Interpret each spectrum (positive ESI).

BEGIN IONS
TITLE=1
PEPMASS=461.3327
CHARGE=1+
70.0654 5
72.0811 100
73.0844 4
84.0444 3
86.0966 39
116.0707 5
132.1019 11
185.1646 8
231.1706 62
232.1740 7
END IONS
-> The ion is C22H45N4O6+. Class: Carboxylic acids and derivatives. RT 54 s.

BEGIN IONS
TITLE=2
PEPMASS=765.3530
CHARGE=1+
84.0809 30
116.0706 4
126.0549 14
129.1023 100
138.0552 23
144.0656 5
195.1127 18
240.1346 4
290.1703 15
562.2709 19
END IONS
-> Ion C31H53N6O16+, likely [M+H]+ of C31H52N6O16; structure open. Class: Carboxylic acids and derivatives. RT 58 s.
Ranked candidates for C31H52N6O16 [M+H]+: CC(=O)NC1C(O)OC(CO)C(O)C1OC(C)C(=O)NC(C)C(=O)NC(CCC(=O)NC(CCCCN)C(=O)NC(C)C(=O)OC(C)C(=O)O)C(=O)O (in silico) (17%); not listed (83%)

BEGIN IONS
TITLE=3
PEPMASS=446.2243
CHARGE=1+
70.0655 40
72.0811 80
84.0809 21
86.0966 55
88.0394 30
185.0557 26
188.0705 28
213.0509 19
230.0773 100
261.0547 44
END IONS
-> Fragments: 230.0773 C8H12N3O5+, 86.0966 C5H12N+, 72.0811 C4H10N+, 70.0655 C4H8N+. Ion C18H32N5O8+, likely [M+H]+ of C18H31N5O8; structure open. RT 60 s.

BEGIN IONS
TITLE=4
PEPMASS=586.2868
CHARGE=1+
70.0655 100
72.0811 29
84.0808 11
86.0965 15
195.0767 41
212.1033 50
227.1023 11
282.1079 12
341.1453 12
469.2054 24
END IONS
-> Fragments: 212.1033 C9H14N3O3+, 195.0767 C9H11N2O3+, 70.0655 C4H8N+. Ion C24H40N7O10+, likely [M+H]+ of C24H39N7O10; structure open. Class: Polypeptides. RT 64 s.

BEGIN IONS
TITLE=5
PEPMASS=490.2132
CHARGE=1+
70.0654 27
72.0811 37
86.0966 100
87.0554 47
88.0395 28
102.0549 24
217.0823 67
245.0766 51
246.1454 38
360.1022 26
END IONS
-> Fragments: 245.0766 C9H13N2O6+, 217.0823 C8H13N2O5+, 86.0966 C5H12N+. Ion C19H32N5O10+, likely [M+H]+ of C19H31N5O10; structure open. Class: Polypeptides. RT 65 s.

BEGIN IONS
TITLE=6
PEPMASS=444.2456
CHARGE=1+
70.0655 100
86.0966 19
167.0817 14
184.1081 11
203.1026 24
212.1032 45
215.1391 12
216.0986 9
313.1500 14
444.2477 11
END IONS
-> Fragment formulas: 212.1032 C9H14N3O3+, 203.1026 C8H15N2O4+, 70.0655 C4H8N+. Ion C19H34N5O7+, likely [M+H]+ of C19H33N5O7; structure open. RT 69 s.

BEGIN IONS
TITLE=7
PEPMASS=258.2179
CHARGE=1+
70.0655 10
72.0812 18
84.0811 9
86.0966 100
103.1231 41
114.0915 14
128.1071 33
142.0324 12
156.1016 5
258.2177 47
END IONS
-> Assigned ions: 128.1071 C7H14NO+, 103.1231 C5H15N2+, 86.0966 C5H12N+, 72.0812 C4H10N+. Ion C13H28N3O2+, likely [M+H]+ of C13H27N3O2; structure open. Class: Carboxylic acids and derivatives. RT 77 s.
Ranked candidates for C13H27N3O2 [M+H]+: CC(=O)NC(CC(C)C)C(=O)NCCCCCN (in silico) (10%); CCC(C)C(NC(C)=O)C(=O)NCCCCCN (in silico) (8%); not listed (82%)

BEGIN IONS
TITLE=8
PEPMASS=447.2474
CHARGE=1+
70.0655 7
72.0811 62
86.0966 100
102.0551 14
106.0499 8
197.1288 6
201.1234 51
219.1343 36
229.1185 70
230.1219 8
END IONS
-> Fragments: 229.1185 C10H17N2O4+, 219.1343 C9H19N2O4+, 201.1234 C9H17N2O3+, 102.0551 C4H8NO2+, 86.0966 C5H12N+, 72.0811 C4H10N+. Ion C19H35N4O8+, likely [M+H]+ of C19H34N4O8; structure open. RT 79 s.
Ranked candidates for C19H34N4O8 [M+H]+: CC(C)CC(NC(=O)C(CO)NC(=O)C(CCC(=O)O)NC(=O)C(N)C(C)C)C(=O)O (in silico) (19%); not listed (81%)

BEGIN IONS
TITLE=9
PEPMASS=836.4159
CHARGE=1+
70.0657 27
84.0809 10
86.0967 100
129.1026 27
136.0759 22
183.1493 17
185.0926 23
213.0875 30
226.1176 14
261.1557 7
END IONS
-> Main product ions: 129.1026 C6H13N2O+, 86.0967 C5H12N+. The ion is C37H58N9O13+. Class: Polypeptides. RT 81 s.

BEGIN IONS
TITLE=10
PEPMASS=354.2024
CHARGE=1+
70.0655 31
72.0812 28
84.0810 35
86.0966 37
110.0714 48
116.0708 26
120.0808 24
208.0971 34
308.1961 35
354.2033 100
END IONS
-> Tentative composition C17H28N3O5+. RT 81 s.

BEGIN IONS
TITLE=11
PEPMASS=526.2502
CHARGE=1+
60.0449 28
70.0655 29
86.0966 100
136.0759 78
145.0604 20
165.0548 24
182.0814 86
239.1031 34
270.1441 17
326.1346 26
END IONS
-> Ion C23H36N5O9+, likely [M+H]+ of C23H35N5O9; structure open. Class: Polypeptides. RT 88 s.
Ranked candidates for C23H35N5O9 [M+H]+: CC(C)CC(N)C(=O)NC(CO)C(=O)NC(CO)C(=O)NCC(=O)NC(Cc1ccc(O)cc1)C(=O)O (in silico) (21%); not listed (79%)

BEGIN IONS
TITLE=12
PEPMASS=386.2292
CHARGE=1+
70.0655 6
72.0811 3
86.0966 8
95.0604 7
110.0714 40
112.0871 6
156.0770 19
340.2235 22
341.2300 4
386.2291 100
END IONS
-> Main product ions: 340.2235 C17H30N3O4+, 156.0770 C6H10N3O2+, 110.0714 C5H8N3+. Tentative composition C18H32N3O6+. Class: Carboxylic acids and derivatives. RT 93 s.

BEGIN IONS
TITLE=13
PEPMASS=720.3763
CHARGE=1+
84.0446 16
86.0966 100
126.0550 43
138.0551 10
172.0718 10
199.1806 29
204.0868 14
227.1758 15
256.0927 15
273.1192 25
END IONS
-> Ion C30H54N7O13+, likely [M+H]+ of C30H53N7O13; structure open. Class: Polypeptides. RT 95 s.

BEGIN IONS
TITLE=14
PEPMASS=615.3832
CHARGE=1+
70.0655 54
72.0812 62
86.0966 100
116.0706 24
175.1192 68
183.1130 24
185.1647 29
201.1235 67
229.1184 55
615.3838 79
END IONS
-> Ion C27H51N8O8+, likely [M+H]+ of C27H50N8O8; structure open. Class: Polypeptides. RT 95 s.
Ranked candidates for C27H50N8O8 [M+H]+: CC(C)CC(NC(=O)C(NC(=O)C(N)CCC(=O)O)C(C)C)C(=O)NC(C(=O)NC(CCCNC(=N)N)C(=O)O)C(C)C (in silico) (11%); not listed (89%)

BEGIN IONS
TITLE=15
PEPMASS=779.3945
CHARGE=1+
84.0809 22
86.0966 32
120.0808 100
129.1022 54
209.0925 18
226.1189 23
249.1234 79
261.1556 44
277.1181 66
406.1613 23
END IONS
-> Ion C35H55N8O12+, likely [M+H]+ of C35H54N8O12; structure open. Class: Carboxylic acids and derivatives. RT 96 s.

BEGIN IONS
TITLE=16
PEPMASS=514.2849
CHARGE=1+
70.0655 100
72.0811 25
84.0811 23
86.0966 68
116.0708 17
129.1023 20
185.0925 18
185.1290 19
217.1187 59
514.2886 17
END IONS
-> Ion C23H40N5O8+, likely [M+H]+ of C23H39N5O8; structure open. RT 97 s.
Ranked candidates for C23H39N5O8 [M+H]+: CC(C)CC(N)C(=O)N1CCCC1C(=O)NC(CO)C(=O)N1CCCC1C(=O)NC(C(=O)O)C(C)O (in silico) (6%); CCC(C)C(N)C(=O)N1CCCC1C(=O)NC(CO)C(=O)N1CCCC1C(=O)NC(C(=O)O)C(C)O (in silico) (5%); not listed (89%)

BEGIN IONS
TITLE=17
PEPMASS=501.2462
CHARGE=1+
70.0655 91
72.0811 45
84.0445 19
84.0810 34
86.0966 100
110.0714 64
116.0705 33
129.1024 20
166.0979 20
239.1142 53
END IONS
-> Fragments: 239.1142 C10H15N4O3+, 110.0714 C5H8N3+, 86.0966 C5H12N+, 84.0810 C5H10N+, 72.0811 C4H10N+, 70.0655 C4H8N+. Ion C24H33N6O6+, likely [M+H]+ of C24H32N6O6; structure open. Class: Polypeptides. RT 98 s.
Ranked candidates for C24H32N6O6 [M+H]+: CC(O)C(NC(=O)C(N)Cc1cnc[nH]1)C(=O)N1CCCC1C(=O)NC(Cc1ccccc1)C(=O)O (in silico) (21%); not listed (79%)

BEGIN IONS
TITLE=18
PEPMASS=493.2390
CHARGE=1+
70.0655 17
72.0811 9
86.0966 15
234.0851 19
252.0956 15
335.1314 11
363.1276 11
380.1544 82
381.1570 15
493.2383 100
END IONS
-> Ion C20H34N6NaO7+, likely [M+Na]+ of C20H34N6O7; structure open. RT 101 s.
Ranked candidates for C20H34N6O7 [M+Na]+: CCC(C)C(NC(=O)C(CCC(N)=O)NC(=O)C1CCCN1C(=O)C(N)CC(N)=O)C(=O)O (in silico) (10%); not listed (90%)

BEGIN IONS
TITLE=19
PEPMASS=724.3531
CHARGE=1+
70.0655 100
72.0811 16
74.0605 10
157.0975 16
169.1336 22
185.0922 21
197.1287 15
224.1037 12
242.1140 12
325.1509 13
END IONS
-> The ion is C32H50N7O12+. Class: Polypeptides. RT 102 s.

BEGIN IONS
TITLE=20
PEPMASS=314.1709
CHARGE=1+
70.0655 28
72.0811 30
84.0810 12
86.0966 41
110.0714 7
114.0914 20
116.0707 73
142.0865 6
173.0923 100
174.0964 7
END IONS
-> Fragments: 173.0923 C7H13N2O3+, 116.0707 C5H10NO2+, 86.0966 C5H12N+, 72.0811 C4H10N+. Ion C14H24N3O5+, likely [M+H]+ of C14H23N3O5; structure open. Class: Polypeptides. RT 102 s.
Ranked candidates for C14H23N3O5 [M+H]+: CC(=O)NC(C(=O)NCC(=O)N1CCCC1C(=O)O)C(C)C (in silico) (17%); not listed (83%)

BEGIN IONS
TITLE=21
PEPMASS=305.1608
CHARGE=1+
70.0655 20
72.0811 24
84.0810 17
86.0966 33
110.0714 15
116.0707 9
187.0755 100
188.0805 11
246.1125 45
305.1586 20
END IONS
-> The ion is C15H21N4O3+. This ion alone may not settle the call. RT 102 s.

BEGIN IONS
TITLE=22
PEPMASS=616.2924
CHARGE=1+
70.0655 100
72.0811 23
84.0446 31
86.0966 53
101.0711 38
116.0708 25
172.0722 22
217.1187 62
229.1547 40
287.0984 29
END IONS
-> Assigned ions: 86.0966 C5H12N+, 70.0655 C4H8N+. Ion C25H42N7O11+, likely [M+H]+ of C25H41N7O11; structure open. Class: Peptidomimetics. RT 104 s.

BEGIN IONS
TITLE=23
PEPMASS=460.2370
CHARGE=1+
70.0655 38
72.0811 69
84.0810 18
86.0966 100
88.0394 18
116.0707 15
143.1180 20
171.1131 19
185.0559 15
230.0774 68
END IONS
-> Ion C19H34N5O8+, likely [M+H]+ of C19H33N5O8; structure open. Class: Polypeptides. RT 108 s.

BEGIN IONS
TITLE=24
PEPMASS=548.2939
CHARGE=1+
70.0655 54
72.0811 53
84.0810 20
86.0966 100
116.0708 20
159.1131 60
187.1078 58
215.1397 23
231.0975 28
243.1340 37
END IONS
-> Ion C23H42N5O10+, likely [M+H]+ of C23H41N5O10; structure open. RT 111 s.
Ranked candidates for C23H41N5O10 [M+H]+: CC(C)CC(NC(=O)C(NC(=O)C(N)CO)C(C)C)C(=O)NC(CCC(=O)O)C(=O)NC(C(=O)O)C(C)O (in silico) (14%); not listed (86%)

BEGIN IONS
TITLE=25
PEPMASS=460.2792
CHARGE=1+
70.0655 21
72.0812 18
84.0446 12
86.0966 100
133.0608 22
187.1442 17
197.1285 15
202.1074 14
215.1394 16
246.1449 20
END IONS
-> Main product ions: 133.0608 C4H9N2O3+, 86.0966 C5H12N+. Ion C20H38N5O7+, likely [M+H]+ of C20H37N5O7; structure open. RT 113 s.

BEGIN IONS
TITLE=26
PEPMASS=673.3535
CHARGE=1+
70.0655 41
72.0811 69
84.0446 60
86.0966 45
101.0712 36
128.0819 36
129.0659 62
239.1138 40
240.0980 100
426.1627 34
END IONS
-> Fragment formulas: 129.0659 C5H9N2O2+, 86.0966 C5H12N+, 84.0446 C4H6NO+, 72.0811 C4H10N+. Ion C28H49N8O11+, likely [M+H]+ of C28H48N8O11; structure open. Class: Polypeptides. RT 115 s.

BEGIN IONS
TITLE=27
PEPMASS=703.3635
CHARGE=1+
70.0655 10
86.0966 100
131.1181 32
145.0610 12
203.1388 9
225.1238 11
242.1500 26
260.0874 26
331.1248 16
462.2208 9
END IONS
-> Ion C29H51N8O12+, likely [M+H]+ of C29H50N8O12; structure open. RT 116 s.

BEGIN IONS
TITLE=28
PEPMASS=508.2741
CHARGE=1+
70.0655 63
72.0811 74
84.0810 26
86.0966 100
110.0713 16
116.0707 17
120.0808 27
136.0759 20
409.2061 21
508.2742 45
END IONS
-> Ion C22H39N5NaO7+, likely [M+Na]+ of C22H39N5O7; structure open. Class: Polypeptides. This ion alone may not settle the call. RT 118 s.

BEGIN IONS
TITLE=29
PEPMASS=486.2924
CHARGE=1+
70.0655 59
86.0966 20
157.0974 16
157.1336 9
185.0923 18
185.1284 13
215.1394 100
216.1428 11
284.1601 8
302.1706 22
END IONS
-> Main product ions: 302.1706 C13H24N3O5+, 215.1394 C10H19N2O3+, 185.0923 C8H13N2O3+, 157.0974 C7H13N2O2+, 86.0966 C5H12N+, 70.0655 C4H8N+. Ion C22H40N5O7+, likely [M+H]+ of C22H39N5O7; structure open. Class: Polypeptides. RT 118 s.
Ranked candidates for C22H39N5O7 [M+H]+: CC(C)CC(NC(=O)C(C)N)C(=O)NC(CO)C(=O)N1CCCC1C(=O)NC(C(=O)O)C(C)C (in silico) (6%); CC(C)CC(N)C(=O)NC(C)C(=O)NC(CO)C(=O)N1CCCC1C(=O)NC(C(=O)O)C(C)C (in silico) (6%); not listed (88%)

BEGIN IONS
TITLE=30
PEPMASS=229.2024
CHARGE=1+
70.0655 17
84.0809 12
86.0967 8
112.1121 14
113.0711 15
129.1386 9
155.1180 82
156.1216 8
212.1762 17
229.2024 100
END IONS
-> Ion C11H25N4O+, likely [M+H]+ of C11H24N4O; structure open. RT 120 s.
Ranked candidates for C11H24N4O [M+H]+: NCCCNCCCCN1CCCNC1=O (in silico) (15%); N-(3-aminopropyl)-N'-(3-isocyanatopropyl)butane-1,4-diamine, NCCCNCCCCNCCCN=C=O (3%); not listed (82%)

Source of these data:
Organism or sample type: Mus musculus
Instrument: Q Exactive
Study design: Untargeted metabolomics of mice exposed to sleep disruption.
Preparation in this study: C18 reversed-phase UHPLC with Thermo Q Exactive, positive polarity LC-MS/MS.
Treatment: sleep disruption (group not specified)
Strain: C57BL/6N
Method: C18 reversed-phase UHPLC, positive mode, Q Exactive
Dataset: ONR MouseStudy
